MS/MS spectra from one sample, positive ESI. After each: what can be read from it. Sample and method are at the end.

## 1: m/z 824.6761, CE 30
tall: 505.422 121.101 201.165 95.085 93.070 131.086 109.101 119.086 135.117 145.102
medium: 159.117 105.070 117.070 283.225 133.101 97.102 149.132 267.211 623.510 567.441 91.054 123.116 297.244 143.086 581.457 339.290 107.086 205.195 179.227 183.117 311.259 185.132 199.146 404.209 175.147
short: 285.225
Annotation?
Level 3: TG 49:7 | C52H86O6 | [M+NH4]+. Retention time: 19.4 min.
Peak formulas, by exact mass: 623.510 = C37H69NO6+•; 581.457 = C38H61O4+; 567.441 = C37H59O4+; 297.244 = C21H31N+•; 267.211 = C20H27+; 205.195 = C15H25+; 185.132 = C14H17+; 183.117 = C14H15+; 175.147 = C13H19+; 159.117 = C12H15+; 149.132 = C11H17+; 145.102 = C11H13+; 143.086 = C11H11+; 135.117 = C10H15+; 133.101 = C10H13+; 131.086 = C10H11+; 123.116 = C9H15+; 121.101 = C9H13+; 119.086 = C9H11+; 117.070 = C9H9+; 109.101 = C8H13+; 107.086 = C8H11+; 105.070 = C8H9+; 97.102 = C7H13+; 95.085 = C7H11+; 93.070 = C7H9+; 91.054 = C7H7+

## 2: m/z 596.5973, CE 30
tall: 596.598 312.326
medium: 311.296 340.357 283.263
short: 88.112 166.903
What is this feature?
Ion formula C38H78NO3+; adduct and structure open. (p = 1.00). Retention time: 19.2 min.
Peak formulas, by exact mass: 596.598 = precursor; 340.357 = C22H46NO+; 312.326 = C20H42NO+; 283.263 = C18H35O2+

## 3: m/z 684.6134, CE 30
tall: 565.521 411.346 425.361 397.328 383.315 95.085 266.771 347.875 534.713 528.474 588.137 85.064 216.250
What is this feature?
Ion formula C41H82NO6+; adduct and structure open. (p = 0.99). Retention time: 19.4 min.
Peak formulas, by exact mass: 565.521 = C39H67NO+•; 425.361 = C26H49O4+; 411.346 = C25H47O4+; 383.315 = C23H43O4+; 95.085 = C7H11+; 85.064 = C5H9O+

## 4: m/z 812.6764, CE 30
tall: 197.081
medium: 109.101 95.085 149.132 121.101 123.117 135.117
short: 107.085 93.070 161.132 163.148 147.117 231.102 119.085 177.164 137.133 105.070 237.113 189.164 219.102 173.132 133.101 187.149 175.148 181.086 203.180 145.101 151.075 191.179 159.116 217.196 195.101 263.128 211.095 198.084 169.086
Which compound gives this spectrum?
C51H90NO6+; most likely C51H86O6 as [M+NH4]+. No structure assigned. (p = 0.90). Retention time: 19.4 min.
Peak formulas, by exact mass: 219.102 = C13H15O3+; 197.081 = C10H13O4+; 189.164 = C14H21+; 181.086 = C10H13O3+; 177.164 = C13H21+; 175.148 = C13H19+; 173.132 = C13H17+; 163.148 = C12H19+; 161.132 = C12H17+; 149.132 = C11H17+; 147.117 = C11H15+; 137.133 = C10H17+; 135.117 = C10H15+; 133.101 = C10H13+; 123.117 = C9H15+; 121.101 = C9H13+; 119.085 = C9H11+; 109.101 = C8H13+; 107.085 = C8H11+; 105.070 = C8H9+; 95.085 = C7H11+; 93.070 = C7H9+

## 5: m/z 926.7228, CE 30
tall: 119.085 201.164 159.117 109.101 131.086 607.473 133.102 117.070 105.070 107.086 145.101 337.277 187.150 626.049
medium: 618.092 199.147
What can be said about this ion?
Ion formula C60H96NO6+; adduct and structure open. Class: Glycerolipids. (p = 0.99). Retention time: 19.4 min.
Peak formulas, by exact mass: 607.473 = C43H61NO+•; 201.164 = C15H21+; 159.117 = C12H15+; 145.101 = C11H13+; 131.086 = C10H11+; 119.085 = C9H11+; 117.070 = C9H9+; 109.101 = C8H13+; 107.086 = C8H11+; 105.070 = C8H9+

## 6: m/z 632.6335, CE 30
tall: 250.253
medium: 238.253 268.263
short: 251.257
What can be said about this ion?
Ion formula C42H82NO2+; adduct and structure open. (p = 1.00). Retention time: 19.2 min.
Peak formulas, by exact mass: 268.263 = C17H34NO+; 250.253 = C17H32N+; 238.253 = C16H32N+

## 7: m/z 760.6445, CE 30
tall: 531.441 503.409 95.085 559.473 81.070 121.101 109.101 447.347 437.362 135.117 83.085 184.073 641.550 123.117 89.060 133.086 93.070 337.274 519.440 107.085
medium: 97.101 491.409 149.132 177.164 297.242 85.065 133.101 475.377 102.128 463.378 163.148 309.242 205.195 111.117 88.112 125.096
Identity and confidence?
Level 4: C47H86NO6+. Retention time: 19.2 min.
Peak formulas, by exact mass: 641.550 = C42H73O4+; 559.473 = C36H63O4+; 531.441 = C34H59O4+; 519.440 = C33H59O4+; 503.409 = C32H55O4+; 491.409 = C31H55O4+; 475.377 = C30H51O4+; 463.378 = C29H51O4+; 447.347 = C28H47O4+; 437.362 = C27H49O4+; 337.274 = C21H37O3+; 309.242 = C19H33O3+; 297.242 = C18H33O3+; 205.195 = C15H25+; 184.073 = C9H12O4+•; 177.164 = C13H21+; 163.148 = C12H19+; 149.132 = C11H17+; 135.117 = C10H15+; 133.101 = C10H13+; 125.096 = C8H13O+; 123.117 = C9H15+; 121.101 = C9H13+; 111.117 = C8H15+; 109.101 = C8H13+; 107.085 = C8H11+; 102.128 = C6H16N+; 97.101 = C7H13+; 95.085 = C7H11+; 93.070 = C7H9+; 88.112 = C5H14N+; 85.065 = C5H9O+; 83.085 = C6H11+; 81.070 = C6H9+

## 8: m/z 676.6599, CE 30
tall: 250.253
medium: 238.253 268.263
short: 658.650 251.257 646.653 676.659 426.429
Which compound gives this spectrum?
Ion formula C44H86NO3+; adduct and structure open. (p = 1.00). Retention time: 19.4 min.
Peak formulas, by exact mass: 676.659 = precursor; 658.650 = C44H84NO2+ (loss of H2O); 268.263 = C17H34NO+; 250.253 = C17H32N+; 238.253 = C16H32N+

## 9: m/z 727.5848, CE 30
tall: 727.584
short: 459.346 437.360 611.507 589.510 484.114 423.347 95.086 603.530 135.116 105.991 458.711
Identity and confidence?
Tentative composition C44H80NaO6+. Retention time: 19.2 min.
Peak formulas, by exact mass: 727.584 = precursor; 603.530 = C37H72NaO4+; 459.346 = C29H47O4+; 437.360 = C25H50NaO4+; 423.347 = C26H47O4+; 135.116 = C10H15+; 95.086 = C7H11+

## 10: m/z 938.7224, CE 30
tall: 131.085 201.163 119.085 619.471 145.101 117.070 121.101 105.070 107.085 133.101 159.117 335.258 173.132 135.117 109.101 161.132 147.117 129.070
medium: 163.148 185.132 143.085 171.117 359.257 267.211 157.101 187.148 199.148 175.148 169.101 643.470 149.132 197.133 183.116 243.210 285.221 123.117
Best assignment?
[M+NH4]+ of TG 58:13, C61H92O6 (rule-based lipid annotation). Retention time: 19.3 min.
Peak formulas, by exact mass: 643.470 = C43H63O4+; 619.471 = C41H63O4+; 359.257 = C23H35O3+; 335.258 = C21H35O3+; 285.221 = C20H29O+; 267.211 = C20H27+; 243.210 = C18H27+; 201.163 = C15H21+; 199.148 = C15H19+; 197.133 = C15H17+; 187.148 = C14H19+; 185.132 = C14H17+; 183.116 = C14H15+; 175.148 = C13H19+; 173.132 = C13H17+; 171.117 = C13H15+; 169.101 = C13H13+; 163.148 = C12H19+; 161.132 = C12H17+; 159.117 = C12H15+; 157.101 = C12H13+; 149.132 = C11H17+; 147.117 = C11H15+; 145.101 = C11H13+; 143.085 = C11H11+; 135.117 = C10H15+; 133.101 = C10H13+; 131.085 = C10H11+; 129.070 = C10H9+; 123.117 = C9H15+; 121.101 = C9H13+; 119.085 = C9H11+; 117.070 = C9H9+; 109.101 = C8H13+; 107.085 = C8H11+; 105.070 = C8H9+

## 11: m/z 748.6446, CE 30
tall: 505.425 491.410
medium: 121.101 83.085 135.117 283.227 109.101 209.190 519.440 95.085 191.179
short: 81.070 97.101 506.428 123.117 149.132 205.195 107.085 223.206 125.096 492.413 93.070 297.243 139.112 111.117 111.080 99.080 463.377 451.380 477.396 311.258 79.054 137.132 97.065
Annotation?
[M+NH4]+ of TG 43:3, C46H82O6 (rule-based lipid annotation). Retention time: 19.3 min.
Peak formulas, by exact mass: 519.440 = C33H59O4+; 505.425 = C32H57O4+; 491.410 = C31H55O4+; 283.227 = C17H31O3+; 223.206 = C15H27O+; 209.190 = C14H25O+; 205.195 = C15H25+; 191.179 = C14H23+; 149.132 = C11H17+; 135.117 = C10H15+; 125.096 = C8H13O+; 123.117 = C9H15+; 121.101 = C9H13+; 109.101 = C8H13+; 107.085 = C8H11+; 97.101 = C7H13+; 95.085 = C7H11+; 93.070 = C7H9+; 83.085 = C6H11+; 81.070 = C6H9+

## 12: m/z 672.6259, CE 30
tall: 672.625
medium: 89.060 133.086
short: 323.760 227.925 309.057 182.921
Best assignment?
Lipid Cer 42:1;O2 (C42H83NO3, [M+Na]+); chains and positions are not fixed. Another ion of the same compound would help confirm this. (p = 0.90). Retention time: 19.2 min.

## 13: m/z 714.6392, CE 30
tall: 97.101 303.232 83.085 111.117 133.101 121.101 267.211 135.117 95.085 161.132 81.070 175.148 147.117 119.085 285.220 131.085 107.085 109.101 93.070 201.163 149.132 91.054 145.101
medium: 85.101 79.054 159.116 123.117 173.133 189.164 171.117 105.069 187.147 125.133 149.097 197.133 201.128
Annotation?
Tentative composition C46H84NO4+. (p = 0.75). Retention time: 19.3 min.
Peak formulas, by exact mass: 303.232 = C20H31O2+; 285.220 = C20H29O+; 267.211 = C20H27+; 201.163 = C15H21+; 201.128 = C14H17O+; 197.133 = C15H17+; 189.164 = C14H21+; 187.147 = C14H19+; 175.148 = C13H19+; 173.133 = C13H17+; 171.117 = C13H15+; 161.132 = C12H17+; 159.116 = C12H15+; 149.132 = C11H17+; 149.097 = C10H13O+; 147.117 = C11H15+; 145.101 = C11H13+; 135.117 = C10H15+; 133.101 = C10H13+; 131.085 = C10H11+; 125.133 = C9H17+; 123.117 = C9H15+; 121.101 = C9H13+; 119.085 = C9H11+; 111.117 = C8H15+; 109.101 = C8H13+; 107.085 = C8H11+; 105.069 = C8H9+; 97.101 = C7H13+; 95.085 = C7H11+; 93.070 = C7H9+; 91.054 = C7H7+; 85.101 = C6H13+; 83.085 = C6H11+; 81.070 = C6H9+; 79.054 = C6H7+

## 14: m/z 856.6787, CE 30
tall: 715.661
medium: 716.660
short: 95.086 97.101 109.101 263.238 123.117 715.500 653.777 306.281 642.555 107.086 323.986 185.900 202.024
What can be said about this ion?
[M+H]+ of PE 44:2, C49H94NO8P (rule-based lipid annotation). Retention time: 19.2 min.
Peak formulas, by exact mass: 715.661 = C47H87O4+; 123.117 = C9H15+; 109.101 = C8H13+; 97.101 = C7H13+; 95.086 = C7H11+

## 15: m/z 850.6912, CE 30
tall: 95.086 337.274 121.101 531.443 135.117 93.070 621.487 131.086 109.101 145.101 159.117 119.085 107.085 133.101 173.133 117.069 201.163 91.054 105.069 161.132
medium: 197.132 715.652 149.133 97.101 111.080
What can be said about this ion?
Ion formula C54H92NO6+; adduct and structure open. (p = 0.99). Retention time: 19.5 min.
Peak formulas, by exact mass: 621.487 = C41H65O4+; 531.443 = C37H57NO+•; 337.274 = C21H37O3+; 201.163 = C15H21+; 197.132 = C15H17+; 173.133 = C13H17+; 161.132 = C12H17+; 159.117 = C12H15+; 149.133 = C11H17+; 145.101 = C11H13+; 135.117 = C10H15+; 133.101 = C10H13+; 131.086 = C10H11+; 121.101 = C9H13+; 119.085 = C9H11+; 117.069 = C9H9+; 111.080 = C7H11O+; 109.101 = C8H13+; 107.085 = C8H11+; 105.069 = C8H9+; 97.101 = C7H13+; 95.086 = C7H11+; 93.070 = C7H9+; 91.054 = C7H7+

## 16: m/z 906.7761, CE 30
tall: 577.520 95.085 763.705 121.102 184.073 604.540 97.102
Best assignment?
Unknown. Retention time: 19.3 min.

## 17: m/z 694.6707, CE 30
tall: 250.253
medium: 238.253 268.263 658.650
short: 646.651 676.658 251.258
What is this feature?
Ion formula C44H88NO4+; adduct and structure open. (p = 1.00). Retention time: 19.4 min.
Peak formulas, by exact mass: 676.658 = C44H86NO3+ (loss of H2O); 658.650 = C44H84NO2+ (loss of 2 H2O); 268.263 = C17H34NO+; 250.253 = C17H32N+; 238.253 = C16H32N+

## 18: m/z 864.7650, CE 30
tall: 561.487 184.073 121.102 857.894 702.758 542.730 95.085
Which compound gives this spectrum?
Unknown. Retention time: 19.3 min.

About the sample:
MS platform: Thermo Orbitrap ID-X Tribrid
Study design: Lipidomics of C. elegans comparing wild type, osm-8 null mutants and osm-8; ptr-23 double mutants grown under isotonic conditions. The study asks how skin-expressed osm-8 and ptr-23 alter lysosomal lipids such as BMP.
Sample metadata: run type: pooled QC; method: positive mode lipidomics, C18; material: Worms; chromatography: Reversed phase; Thermo Accucore Vanquish C18+ UHPLC (100 x 2.1mm, 1.5um)
Project: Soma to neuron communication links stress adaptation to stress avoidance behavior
